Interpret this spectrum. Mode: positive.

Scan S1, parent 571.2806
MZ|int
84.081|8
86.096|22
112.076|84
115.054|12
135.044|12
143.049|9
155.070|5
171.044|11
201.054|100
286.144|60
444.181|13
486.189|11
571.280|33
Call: Composition C34H39N2O6+; not identified further. Likely class: Benzodioxoles. Eluted at 431 s.
Fragment ions: 571.280 C34H39N2O6+ precursor | 444.181 C27H26NO5+ | 286.144 C17H20NO3+ | 201.054 C12H9O3+ | 171.044 C11H7O2+ | 155.070 C8H11O3+ | 143.049 C10H7O+ | 135.044 C8H7O2+ | 115.054 C9H7+ | 112.076 C6H10NO+ | 86.096 C5H12N+ | 84.081 C5H10N+

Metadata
Organisms in the study include: Homo sapiens, Solanum lycopersicum
MS platform: Q Exactive
Extract: 70/30 methanol/water, SPE
Method: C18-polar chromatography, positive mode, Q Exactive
Material: mixture of extracts
Group: mixture percent fecal 1_fecal 2_tomato_serum: 0_75_0_25
Dataset: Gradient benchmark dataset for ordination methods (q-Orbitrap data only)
